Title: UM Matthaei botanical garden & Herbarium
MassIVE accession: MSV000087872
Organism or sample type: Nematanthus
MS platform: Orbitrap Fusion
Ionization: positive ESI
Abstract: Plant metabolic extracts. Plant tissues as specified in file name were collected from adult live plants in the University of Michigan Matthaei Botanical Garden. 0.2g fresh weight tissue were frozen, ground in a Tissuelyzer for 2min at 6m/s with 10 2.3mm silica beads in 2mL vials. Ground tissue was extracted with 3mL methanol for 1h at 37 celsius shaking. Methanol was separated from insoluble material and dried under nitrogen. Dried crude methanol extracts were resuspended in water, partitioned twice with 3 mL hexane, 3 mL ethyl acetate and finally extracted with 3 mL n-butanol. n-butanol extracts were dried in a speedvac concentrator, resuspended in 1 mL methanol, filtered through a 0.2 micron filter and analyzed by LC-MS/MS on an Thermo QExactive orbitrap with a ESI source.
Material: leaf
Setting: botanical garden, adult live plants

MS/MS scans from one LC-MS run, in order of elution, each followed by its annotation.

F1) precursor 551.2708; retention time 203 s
strong (>30%): 191.1431 [C13H19O+] 209.1542 [C13H21O2+] 227.1641 [C13H23O3+]
medium (5-30%): 81.0704 [C6H9+] 95.0860 [C7H11+] 97.0652 [C6H9O+] 107.0858 [C8H11+] 133.1016 [C10H13+] 149.1325 [C11H17+] 151.1121 [C10H15O+] 163.1486 [C12H19+] 173.1329 [C13H17+] 468.9711
weak (<5%): 55.0029 94.0751 268.0739 487.4558
Ion C25H43O13+, likely [M+H]+ of C25H42O13; structure open.

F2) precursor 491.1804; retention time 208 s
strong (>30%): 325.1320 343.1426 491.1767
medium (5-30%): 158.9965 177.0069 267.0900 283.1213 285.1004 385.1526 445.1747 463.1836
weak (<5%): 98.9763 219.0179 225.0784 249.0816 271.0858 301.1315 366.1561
Unassigned.

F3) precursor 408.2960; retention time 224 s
strong (>30%): 246.2425 [C14H32NO2+] 408.2953 [C20H42NO7+ (precursor)]
medium (5-30%): 80.0500 [C5H6N+] 85.0288 [C4H5O2+] 228.2319 [C14H30NO+] 229.1068
weak (<5%): 69.0341 87.0447 93.0703 97.0287 121.1012 127.0390 145.0492 155.0342 173.0442 [C7H9O5+] 193.0860 211.0969 [C11H15O4+] 288.2542
Ion formula C20H42NO7+; adduct and structure open.

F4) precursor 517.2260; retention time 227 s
strong (>30%): 339.1775 [C16H28NaO6+] 517.2244 [C22H38NaO12+ (precursor)]
medium (5-30%): 337.1615 [C16H26NaO6+]
weak (<5%): 54.0655 84.9783 85.0112 201.0365 [C6H10NaO6+] 203.0521 354.3956
Ion C22H38NaO12+, likely [M+Na]+ of C22H38O12; structure open.
Chance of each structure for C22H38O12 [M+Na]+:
  C=CC(C)(CCC=C(C)COC1OC(CO)C(O)C(O)C1O)OC1OC(CO)C(O)C(O)C1O (in silico) (15%)
  CC(=CCOC1OC(CO)C(O)C(O)C1O)CCC=C(C)COC1OC(CO)C(O)C(O)C1O (13%)
  not listed (72%)

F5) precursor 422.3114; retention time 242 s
strong (>30%): 242.2476 [C15H32NO+] 260.2582 [C15H34NO2+] 422.3110 [C21H44NO7+ (precursor)]
medium (5-30%): 85.0289 [C4H5O2+] 224.2375 [C15H30N+] 381.1519 404.3004 [C21H42NO6+]
weak (<5%): 69.0343 87.0444 91.0549 [C7H7+] 97.0290 127.0391 145.0496 225.1479 230.0620 302.2694 327.0742 386.2903
Ion formula C21H44NO7+; adduct and structure open.

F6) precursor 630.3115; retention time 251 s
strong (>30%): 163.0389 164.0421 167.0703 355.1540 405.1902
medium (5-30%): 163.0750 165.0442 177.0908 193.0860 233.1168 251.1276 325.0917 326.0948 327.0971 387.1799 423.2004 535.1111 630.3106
Unassigned.

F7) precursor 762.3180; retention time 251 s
strong (>30%): 167.0702 [C9H11O3+] 193.0859 [C11H13O3+]
medium (5-30%): 161.0596 [C10H9O2+] 211.0964 [C11H15O4+]
weak (<5%): 133.0651
Ion C34H52NO18+, likely [M+NH4]+ of C34H48O18; structure open.
Chance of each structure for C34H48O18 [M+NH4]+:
  COc1cc(C=CCO)cc(OC)c1OC(COC1OC(CO)C(O)C(O)C1O)Cc1cc(OC)c(OC2OC(CO)C(O)C(O)C2O)c(OC)c1 (7%)
  COc1cc(C=CCOC2OC(CO)C(O)C(O)C2O)cc(OC)c1OC(CO)Cc1cc(OC)c(OC2OC(CO)C(O)C(O)C2O)c(OC)c1 (in silico) (3%)
  not listed (90%)

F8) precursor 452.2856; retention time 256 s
strong (>30%): 133.1012 [C10H13+] 143.1065 [C8H15O2+] 167.1429 [C11H19O+] 219.1744 [C15H23O+] 237.1846 [C15H25O2+] 290.2686 [C16H36NO3+]
medium (5-30%): 71.0498 [C4H7O+] 95.0861 [C7H11+] 109.1015 [C8H13+] 125.0962 [C8H13O+] 127.1118 [C8H15O+] 145.1011 [C11H13+] 147.1167 [C11H15+] 149.1325 [C11H17+] 151.1118 [C10H15O+] 201.1638 [C15H21+] 272.2582 [C16H34NO2+] 274.2736 [C16H36NO2+]
Ion formula C21H42NO9+; adduct and structure open.

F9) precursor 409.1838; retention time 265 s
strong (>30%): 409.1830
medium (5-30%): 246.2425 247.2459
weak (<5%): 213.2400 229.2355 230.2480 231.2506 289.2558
Not annotated.

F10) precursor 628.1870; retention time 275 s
strong (>30%): 289.0706 [C15H13O6+]
medium (5-30%): 71.0498 [C4H7O+] 85.0290 [C4H5O2+] 129.0548 [C6H9O3+] 163.0390 [C9H7O3+] 465.1019 [C21H21O12+]
weak (<5%): 147.0651 153.0182 171.0287 325.0916 331.0798
Ion C27H34NO16+, likely [M+NH4]+ of C27H30O16; structure open. Class: Flavonoids.

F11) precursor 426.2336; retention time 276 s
strong (>30%): 73.0290 [C3H5O2+] 85.0290 [C4H5O2+] 97.0288 [C5H5O2+] 97.1016 [C7H13+] 115.0390 [C5H7O3+] 127.0391 [C6H7O3+] 133.0496 [C5H9O4+] 145.0496 [C6H9O4+] 163.0597 [C6H11O5+]
medium (5-30%): 55.0550 [C4H7+] 57.0342 [C3H5O+] 69.0343 [C4H5O+] 109.0287 [C6H5O2+] 150.0766 [C5H12NO4+] 223.0597 [C11H11O5+] 229.1441 [C12H21O4+] 241.0708 259.0801
Ion C18H36NO10+, likely [M+NH4]+ of C18H32O10; structure open. Class: Fatty Acyls.
Chance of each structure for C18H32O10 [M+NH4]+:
  CCCC=CCCOC1OC(COC2OCC(O)C(O)C2O)C(O)C(O)C1O (in silico) (10%)
  C=CC(CCCC)OC1OC(COC2OCC(O)C(O)C2O)C(O)C(O)C1O (in silico) (3%)
  not listed (87%)

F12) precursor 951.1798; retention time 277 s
strong (>30%): 199.0213 [C6H8NaO6+] 311.0524 [C15H12NaO6+] 487.0847 [C21H20NaO12+]
medium (5-30%): 181.0112 [C6H6NaO5+]
weak (<5%): 83.9301 113.8921 114.9288 142.1222 144.8228 162.8931 163.0383 202.9218 329.0638 [C15H14NaO7+] 352.0797 479.4814 556.8960 820.9835 871.6707
Ion formula C42H40NaO24+; adduct and structure open.

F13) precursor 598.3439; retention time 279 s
strong (>30%): 135.1168 [C10H15+] 143.1066 [C8H15O2+] 203.1793 [C15H23+] 221.1898 [C15H25O+]
medium (5-30%): 85.0290 [C4H5O2+] 95.0859 [C7H11+] 105.0702 [C8H9+] 107.0858 [C8H11+] 109.1014 [C8H13+] 119.0857 [C9H11+] 123.1169 [C9H15+] 127.1118 [C8H15O+] 133.1012 [C10H13+] 145.0495 [C6H9O4+] 147.1167 [C11H15+] 161.1324 [C12H17+] 205.0857 [C12H13O3+] 239.2006 [C15H27O2+]
Ion C27H52NO13+, likely [M+NH4]+ of C27H48O13; structure open.

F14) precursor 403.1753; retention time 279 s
strong (>30%): 167.0702 [C9H11O3+] 193.0859 [C11H13O3+]
medium (5-30%): 161.0596 [C10H9O2+]
weak (<5%): 105.0701 133.0649 [C9H9O+] 181.0861 205.0862 211.0964
Ion formula C22H27O7+; adduct and structure open.
Chance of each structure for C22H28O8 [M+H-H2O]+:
  COc1cc(CC(CO)Oc2c(OC)cc(C=CCO)cc2OC)cc(OC)c1O (19%)
  not listed (81%)

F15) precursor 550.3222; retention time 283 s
strong (>30%): 135.1169 [C10H15+] 193.1587 [C13H21O+] 211.1692 [C13H23O2+]
medium (5-30%): 109.1015 [C8H13+] 119.0857 [C9H11+] 175.1481 [C13H19+]
weak (<5%): 95.0859 [C7H11+] 107.0860 [C8H11+] 115.0391 [C5H7O3+] 121.1013 [C9H13+] 123.0805 [C8H11O+] 133.0493 [C5H9O4+] 133.1011 [C10H13+] 137.0959 [C9H13O+] 151.1116 [C10H15O+] 151.1480 [C11H19+] 373.2232 [C19H33O7+]
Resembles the [M+NH4]+ spectrum of a known compound (CC1=CC(=O)CC(C)(C)C1CCC(C)OC1OC(COC2OCC(O)C(O)C2O)C(O)C(O)C1O, m/z 522.2909); the precursor differs by +C2H4. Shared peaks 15, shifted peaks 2. Formula C26H44O11, [M+NH4]+. The formula is firmer than the structure.

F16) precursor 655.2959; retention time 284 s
strong (>30%): 97.0288 [C5H5O2+] 135.1169 [C10H15+] 193.1587 [C13H21O+] 211.1692 [C13H23O2+] 247.0600 [C13H11O5+] 265.0705 [C13H13O6+]
medium (5-30%): 109.1015 [C8H13+] 119.0857 [C9H11+] 151.0390 [C8H7O3+] 175.1481 [C13H19+] 181.0495 [C9H9O4+] 283.0811 [C13H15O7+]
weak (<5%): 95.0859 107.0860 123.0806 133.1013 [C10H13+] 137.0961 151.1481
Ion formula C32H47O14+; adduct and structure open. Class: Tannins.

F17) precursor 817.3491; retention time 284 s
strong (>30%): 97.0288 [C5H5O2+] 135.1168 [C10H15+] 175.1481 [C13H19+] 193.1586 [C13H21O+] 211.1691 [C13H23O2+] 247.0599 [C13H11O5+] 265.0705 [C13H13O6+]
medium (5-30%): 95.0858 [C7H11+] 109.1014 [C8H13+] 119.0858 [C9H11+] 133.1011 [C10H13+] 151.0390 [C8H7O3+] 181.0494 [C9H9O4+] 283.0809 [C13H15O7+]
weak (<5%): 121.1015 123.0812 137.0966 149.1330
Ion formula C38H57O19+; adduct and structure open. Class: Tannins.

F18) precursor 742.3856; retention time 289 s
strong (>30%): 85.0289 [C4H5O2+] 95.0859 [C7H11+] 107.0859 [C8H11+] 109.1015 [C8H13+] 127.0391 [C6H7O3+] 145.0495 [C6H9O4+] 147.1169 [C11H15+] 163.0600 [C6H11O5+] 203.1794 [C15H23+]
medium (5-30%): 81.0704 [C6H9+] 93.0703 [C7H9+] 97.0288 [C5H5O2+] 105.0703 [C8H9+] 119.0857 [C9H11+] 133.1013 [C10H13+] 135.1168 [C10H15+] 161.1324 [C12H17+] 325.1125 [C12H21O10+]
Ion C33H60NO17+, likely [M+NH4]+ of C33H56O17; structure open.

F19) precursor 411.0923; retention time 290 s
strong (>30%): 163.0389 [C9H7O3+]
medium (5-30%): 85.0289 [C4H5O2+] 109.0287 [C6H5O2+] 127.0391 [C6H7O3+] 129.0183 [C5H5O4+]
weak (<5%): 81.0340 [C5H5O+] 87.0080 97.0288 99.0446 105.0185 135.0440 145.0283 147.0288 181.0496 213.0395 307.0810 411.0924 [C18H19O11+ (precursor)]
Ion formula C18H19O11+; adduct and structure open.

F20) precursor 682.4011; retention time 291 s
strong (>30%): 81.0705 [C6H9+] 109.1014 [C8H13+] 127.1119 [C8H15O+] 143.1067 [C8H15O2+] 147.1168 [C11H15+] 201.1637 [C15H21+] 269.2258 [C20H29+] 287.2368 [C20H31O+]
medium (5-30%): 71.0498 [C4H7O+] 85.0288 [C4H5O2+] 95.0859 [C7H11+] 119.0858 [C9H11+] 125.0962 [C8H13O+] 145.0490 [C6H9O4+] 159.1165 [C12H15+] 161.1325 [C12H17+] 203.1788 [C15H23+] 215.1797 [C16H23+]
Ion C32H60NO14+, likely [M+NH4]+ of C32H56O14; structure open.

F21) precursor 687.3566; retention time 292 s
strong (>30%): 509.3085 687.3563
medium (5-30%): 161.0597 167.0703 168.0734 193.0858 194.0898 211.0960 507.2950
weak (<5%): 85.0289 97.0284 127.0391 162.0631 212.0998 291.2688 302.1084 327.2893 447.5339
No annotation.

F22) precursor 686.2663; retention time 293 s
strong (>30%): 167.0702 [C9H11O3+] 193.0859 [C11H13O3+]
medium (5-30%): 109.0288 [C6H5O2+] 127.0393 [C6H7O3+] 161.0594 [C10H9O2+] 205.0865 [C12H13O3+] 211.0963 [C11H15O4+]
weak (<5%): 51.0544 69.0340 118.9253 133.0646 159.0280 221.0815 298.7430 374.3843 508.2947 520.1514 601.2829
Ion C31H44NO16+, likely [M+NH4]+ of C31H40O16; structure open.

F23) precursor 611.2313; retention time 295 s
strong (>30%): 567.2407 [C26H40NaO12+] 611.2308 [C27H40NaO14+ (precursor)]
medium (5-30%): 163.0388 [C9H7O3+] 167.0706 [C9H11O3+] 231.1351 [C13H20NaO2+] 359.0951 [C13H20NaO10+] 403.0842 [C14H20NaO12+] 525.2280
weak (<5%): 137.9368 187.8371 218.8109 289.0712 373.8440 377.1065 421.0953 [C14H22NaO13+] 422.6932 549.2318 [C26H38NaO11+] 586.0840
Ion C27H40NaO14+, likely [M+Na]+ of C27H40O14; structure open.
Chance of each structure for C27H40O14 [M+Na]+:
  CC1=CC(=O)CC(C)(C)C1C=CC(C)OC1OC(COC(=O)CC(=O)O)C(O)C(O)C1OC1OCC(O)(CO)C1O (in silico) (20%)
  not listed (80%)

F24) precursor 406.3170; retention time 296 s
strong (>30%): 244.2634 [C15H34NO+] 406.3163 [C21H44NO6+ (precursor)]
medium (5-30%): 85.0289 [C4H5O2+] 127.0392 [C6H7O3+] 226.2528 [C15H32N+]
weak (<5%): 69.0340 91.0392 97.0287 109.0286 145.0495 286.2738 388.3063
Tentative composition C21H44NO6+.
Chance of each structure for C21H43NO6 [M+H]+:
  CCCCCCCCCCCCCNCCOC1OC(CO)C(O)C(O)C1O (in silico) (10%)
  CCCCCCCCCCCCNCCCOC1OC(CO)C(O)C(O)C1O (in silico) (6%)
  not listed (84%)

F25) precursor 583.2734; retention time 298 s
strong (>30%): 583.2721 [C27H44NaO12+ (precursor)]
medium (5-30%): 403.2091 [C21H32NaO6+] 405.2244 [C21H34NaO6+]
weak (<5%): 77.8970 80.0070 83.9708 99.9087 163.0389 [C9H7O3+] 164.0426 167.0703 [C9H11O3+] 203.0525 [C6H12NaO6+] 249.1115 [C14H17O4+] 250.1171
Ion C27H44NaO12+, likely [M+Na]+ of C27H44O12; structure open.

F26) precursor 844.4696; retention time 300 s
strong (>30%): 149.1325 [C11H17+] 161.1324 [C12H17+] 187.1481 [C14H19+] 189.1636 [C14H21+] 201.1638 [C15H21+] 207.1741 [C14H23O+] 247.1690 [C16H23O2+] 389.3197 [C29H41+] 395.2938 [C27H39O2+] 407.3307 [C29H43O+] 435.3256 [C30H43O2+] 453.3361 [C30H45O3+]
medium (5-30%): 141.0182 [C6H5O4+] 175.1480 [C13H19+] 203.1790 [C15H23+] 205.1587 [C14H21O+] 425.3410 [C29H45O2+] 471.3479 [C30H47O4+]
Ion C42H70NO16+, likely [M+NH4]+ of C42H66O16; structure open.

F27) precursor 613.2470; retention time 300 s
strong (>30%): 569.2568 [C26H42NaO12+] 613.2465 [C27H42NaO14+ (precursor)]
medium (5-30%): 403.0837 [C14H20NaO12+] 527.2468 [C24H40NaO11+]
weak (<5%): 155.0311 233.1512 [C13H22NaO2+] 253.0317 299.0738 341.0837 359.0944 [C13H20NaO10+] 385.0758 [C16H17O11+] 407.2029 437.2141 509.2378 551.2503
Ion C27H42NaO14+, likely [M+Na]+ of C27H42O14; structure open.

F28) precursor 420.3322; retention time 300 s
strong (>30%): 258.2791 [C16H36NO+] 420.3317 [C22H46NO6+ (precursor)]
medium (5-30%): 85.0289 [C4H5O2+] 240.2683 [C16H34N+]
weak (<5%): 58.0661 61.0290 69.0342 87.0446 97.0289 99.0445 103.0398 109.0284 113.9215 127.0393 [C6H7O3+] 145.0497 [C6H9O4+] 300.2891 [C18H38NO2+] 369.0741 402.3233
Ion formula C22H46NO6+; adduct and structure open.

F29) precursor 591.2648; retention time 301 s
strong (>30%): 109.1014 [C8H13+] 135.1169 [C10H15+] 175.1483 [C13H19+] 193.1587 [C13H21O+] 211.1692 [C13H23O2+]
medium (5-30%): 97.0288 [C5H5O2+] 119.0857 [C9H11+] 123.0808 [C8H11O+] 125.0603 [C7H9O2+] 127.0393 [C6H7O3+] 133.1015 [C10H13+] 143.0706 [C7H11O3+] 163.1116 [C11H15O+] 179.0340 [C9H7O4+] 187.1119 [C13H15O+] 205.1225 [C13H17O2+] 215.1077 233.1175 [C14H17O3+]
Ion formula C27H43O14+; adduct and structure open.
